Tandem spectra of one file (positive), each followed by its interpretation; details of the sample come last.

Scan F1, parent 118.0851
58.0644 999 C3H8N+ (C2H4O2 lost)
60.9851 631
51.0228 358 C4H3+ (CH9NO2 lost)
62.9277 245
72.9365 189
71.9328 30
Annotation: The ion is C5H12NO2+. Likely class: Carboxylic acids and derivatives. Confidence 0.97. Eluted at 0.1 min.

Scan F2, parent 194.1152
77.0377 999 C6H5+
52.0262 250
66.0392 250
51.0222 245 C4H3+
81.0341 169 C5H5O+
78.0414 157
84.9375 94
86.0109 75
58.0674 74
65.0391 70 C5H5+
55.0157 28
Annotation: The ion is C11H16NO2+. Confidence 0.97. Eluted at 0.1 min.

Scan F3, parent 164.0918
66.0204 999
79.0275 531 C4H3N2+ (C3H7N3 lost)
52.0171 485 C3H2N+
53.0240 444
65.0372 354
68.9764 306
54.0199 292
55.0260 208
54.0340 186 C3H4N+
77.0143 180 C4HN2+ (C3H9N3 lost)
56.0355 158
92.0228 157 C4H2N3+ (C3H8N2 lost)
67.0327 146
133.0723 124
81.0304 120
53.0004 115
65.0118 114 C3HN2+ (C4H9N3 lost)
80.0381 108
108.0417 81
66.0410 81
93.0432 71 C5H5N2+ (C2H5N3 lost)
51.0229 59 C4H3+
57.9383 41
Annotation: C7H10N5+; most likely C7H9N5 as [M+H]+. No structure assigned. Confidence 0.91. Eluted at 0.6 min.
Structure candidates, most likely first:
  6-dimethylaminopurine, CN(C)c1ncnc2nc[nH]c12 as [M+H]+ (0.29)
  3,9-dimethyladenine, Cn1cnc2c(N)nc[n+](C)c21 as [M]+ (0.03)
  something else (0.68)

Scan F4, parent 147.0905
51.0225 999 C4H3+ (C5H8N2 lost)
77.0383 290 C6H5+ (C3H6N2 lost)
63.0233 257 C5H3+ (C4H8N2 lost)
79.0401 206
53.0370 167 C4H5+ (C5H6N2 lost)
78.0353 162
65.0382 150 C5H5+ (C4H6N2 lost)
76.0157 145
131.0558 130
50.0142 102
52.0166 95 C3H2N+ (C6H9N lost)
52.0233 93
58.0637 88 C3H8N+ (C6H3N lost)
64.0160 87
53.0235 84
104.0493 71 C7H6N+ (C2H5N lost)
54.0227 67
68.0501 66 C4H6N+ (C5H5N lost)
89.0407 65
54.0326 62 C3H4N+ (C6H7N lost)
61.0052 55
66.0321 52 C4H4N+ (C5H7N lost)
62.0133 51
75.0068 51
105.0534 48
64.0284 35
93.0404 25
133.0607 23
Annotation: C9H11N2+; most likely C9H10N2 as [M+H]+. No structure assigned. Confidence 0.79. Eluted at 0.7 min.
Structure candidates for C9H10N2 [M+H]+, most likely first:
  Dimethylbenzimidazole, Cc1cc2nc[nH]c2cc1C (0.50)
  1,3-Dimethylpyrrolo[1,2-a]pyrazine, Cc1cn2cccc2c(C)n1 (0.06)
  3,4-Dimethylpyrrolo[1,2-a]pyrazine, Cc1ncc2cccn2c1C (0.05)
  something else (0.39)

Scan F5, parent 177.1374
53.0390 999 C4H5+
51.0223 668 C4H3+
65.0372 502 C5H5+
77.0395 379 C6H5+
80.0519 309
78.0412 164
54.0379 148
79.0389 147
68.0454 146
55.0532 143 C4H7+
52.0188 141 C3H2N+
65.0198 114
56.0133 110
79.0511 106
67.0511 104
71.9301 67
67.0400 64
106.0624 63
71.9682 62
91.0533 48 C7H7+ (C4H10N2 lost)
Annotation: C11H17N2+; most likely C11H16N2 as [M+H]+. No structure assigned. Confidence 0.94. Eluted at 0.7 min.

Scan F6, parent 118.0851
58.0636 999 C3H8N+ (C2H4O2 lost)
53.0374 354 C4H5+ (CH7NO2 lost)
65.9429 144
64.0308 49
Annotation: The ion is C5H12NO2+. Confidence 0.93. Eluted at 0.8 min.

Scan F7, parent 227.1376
68.0485 999 C4H6N+
58.0652 149 C3H8N+
69.0564 105
131.0605 86 C8H7N2+ (C3H12O3 lost)
67.0430 80
89.0362 64
52.0309 57
91.0500 48 C2H7N2O2+
80.0475 46
86.0586 39
71.0689 37
82.0269 29
87.0496 29
58.0415 27
77.0324 25
66.0306 21
Annotation: C11H19N2O3+; most likely C11H18N2O3 as [M+H]+. No structure assigned. Confidence 0.95. Eluted at 0.9 min.
Structure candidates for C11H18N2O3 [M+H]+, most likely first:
  CC(C)CC1NC(=O)C2C(O)CCN2C1=O (0.10)
  cyclo(L-Leu-L-4-Hyp), CC(C)CC1NC(=O)C2CC(O)CN2C1=O (0.09)
  CCC(C)C1NC(=O)C2C(O)CCN2C1=O (0.06)
  CCC(C)C1NC(=O)C2CC(O)CN2C1=O (0.04)
  something else (0.71)

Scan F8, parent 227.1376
68.0488 999 C4H6N+
58.0628 296
80.0491 175 C5H6N+
82.0624 165
66.0294 130
54.0353 122 C3H4N+
57.0217 105
86.0586 97 C4H8NO+
53.0260 86
83.0354 59
70.0539 48
184.1084 35
53.0382 29
Annotation: C11H19N2O3+; most likely C11H18N2O3 as [M+H]+. No structure assigned. Confidence 0.92. Eluted at 0.9 min.
Structure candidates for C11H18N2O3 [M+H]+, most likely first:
  CC(C)CC1NC(=O)C2C(O)CCN2C1=O (0.10)
  cyclo(L-Leu-L-4-Hyp), CC(C)CC1NC(=O)C2CC(O)CN2C1=O (0.09)
  CCC(C)C1NC(=O)C2C(O)CCN2C1=O (0.06)
  CCC(C)C1NC(=O)C2CC(O)CN2C1=O (0.04)
  something else (0.71)

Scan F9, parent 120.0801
50.0010 999 C3N+ (C5H10 lost)
51.0095 891
62.9997 126
60.9914 113
52.0175 93 C3H2N+ (C5H8 lost)
65.0203 92
74.9993 68
76.0116 45
53.0243 39
73.9939 37
87.0011 29
61.9973 24
Annotation: The ion is C8H10N+. Confidence 0.99. Eluted at 1.0 min.

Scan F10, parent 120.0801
51.0095 999
50.0028 574 C3N+ (C5H10 lost)
65.0219 318
Annotation: The ion is C8H10N+. Confidence 0.99. Eluted at 1.0 min.

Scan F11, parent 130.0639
51.0227 999 C4H3+ (C5H5N lost)
50.0139 252
63.0208 135
74.0151 112
75.0211 97
102.0439 71
62.0138 60
61.0047 38
55.9336 37
87.0208 33
52.0257 28
77.0395 25 C6H5+ phenyl
65.0307 24
Annotation: Level 2: Quinoline | C9H7N | [M+H]+ | c1ccc2ncccc2c1. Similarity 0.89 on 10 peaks. Eluted at 1.2 min.

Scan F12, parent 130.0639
51.0226 999 C4H3+ (C5H5N lost)
50.0141 450
63.0212 191 C5H3+ (C4H5N lost)
52.0246 109
74.0128 103
75.0238 102
62.0140 100
77.0393 47 C6H5+ phenyl
89.0354 25
61.0067 23
78.0399 20
Annotation: Putatively Quinoline (C9H7N, [M+H]+): c1ccc2ncccc2c1. Compound class: Organoheterocyclic compounds > Quinolines and derivatives. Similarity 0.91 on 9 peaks. Eluted at 1.2 min.

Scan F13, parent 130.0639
51.0222 999 C4H3+ (C5H5N lost)
50.0141 334
63.0221 120 C5H3+ (C4H5N lost)
77.0357 109
52.0288 78
75.0182 36
74.0151 23
Annotation: Quinoline, C9H7N, [M+H]+, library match (level 2). SMILES c1ccc2ncccc2c1. (Organoheterocyclic compounds / Quinolines and derivatives). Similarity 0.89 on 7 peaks. Eluted at 1.2 min.

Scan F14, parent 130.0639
51.0221 999 C4H3+ (C5H5N lost)
50.0132 183
63.0200 126
77.0389 117 C6H5+ phenyl
64.0170 99
62.0125 90
75.0244 69
62.9297 36
76.0182 27
74.0124 21
Annotation: C9H7N, seen as [M+H]+. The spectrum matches Quinoline, c1ccc2ncccc2c1 (MSI level 2). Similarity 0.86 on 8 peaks. Eluted at 1.3 min.

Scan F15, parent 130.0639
51.0222 999 C4H3+ (C5H5N lost)
50.0140 361
77.0388 196 C6H5+ phenyl
75.0193 89
52.0231 82
73.0056 74
90.0400 63
74.0124 52
102.8898 45
63.0220 42 C5H3+ (C4H5N lost)
63.0304 32
Annotation: C9H7N, seen as [M+H]+. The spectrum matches Quinoline, c1ccc2ncccc2c1 (MSI level 2). Compound class: Quinolines and derivatives. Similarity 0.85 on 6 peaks. Eluted at 1.3 min.

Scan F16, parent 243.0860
77.0381 999 C6H5+
51.0229 223 C4H3+
116.0488 160 C8H6N+
91.0535 126 C7H7+
103.0522 118
89.0366 109
78.0403 106
104.0473 73
102.0430 67
75.0210 64
102.0324 43 C7H4N+
52.0257 37
50.0141 35
128.0460 35 C4H6N3O2+
90.0296 27
65.0392 27 C5H5+
52.0168 26 C3H2N+
66.0387 25
92.0561 23
101.0377 22 C8H5+
100.0169 21
Annotation: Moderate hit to lumichrome, Cc1cc2nc3nc(O)nc(O)c3nc2cc1C; C12H10N4O2 as [M+H]+. The formula is firmer than the structure. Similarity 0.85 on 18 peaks. Eluted at 1.3 min.

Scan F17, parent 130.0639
51.0221 999 C4H3+ (C5H5N lost)
50.0139 377
74.0135 186
75.0241 49
75.0126 48
62.0138 42
77.0376 41 C6H5+ phenyl
52.0257 39
89.0366 39
53.0311 26
Annotation: Level 2: Quinoline | C9H7N | [M+H]+ | c1ccc2ncccc2c1. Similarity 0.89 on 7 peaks. Eluted at 1.3 min.

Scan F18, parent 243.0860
77.0368 999 C6H5+
51.0221 272 C4H3+
89.0372 171 C7H5+
65.0371 129 C5H5+
103.0534 97 C8H7+
102.0305 85
104.0507 69 C7H6N+
101.0372 67 C8H5+
116.0477 60 C8H6N+
102.0483 54
78.0420 52
91.0527 47 C7H7+
66.0313 31
74.0125 28
115.0378 28
118.0579 28
76.0205 28
114.0274 23
59.9987 23
63.0219 22 C5H3+
126.0324 21
53.0381 20
134.0833 20
Annotation: Formula C12H10N4O2, ion [M+H]+. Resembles lumichrome (Cc1cc2nc3nc(O)nc(O)c3nc2cc1C) but not peak for peak; possibly an isomer. (Organoheterocyclic compounds / Pteridines and derivatives). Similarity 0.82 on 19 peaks. Eluted at 1.3 min.

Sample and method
Source: Antarctic bacteria
Instrument: Agilent QTOF
Dataset: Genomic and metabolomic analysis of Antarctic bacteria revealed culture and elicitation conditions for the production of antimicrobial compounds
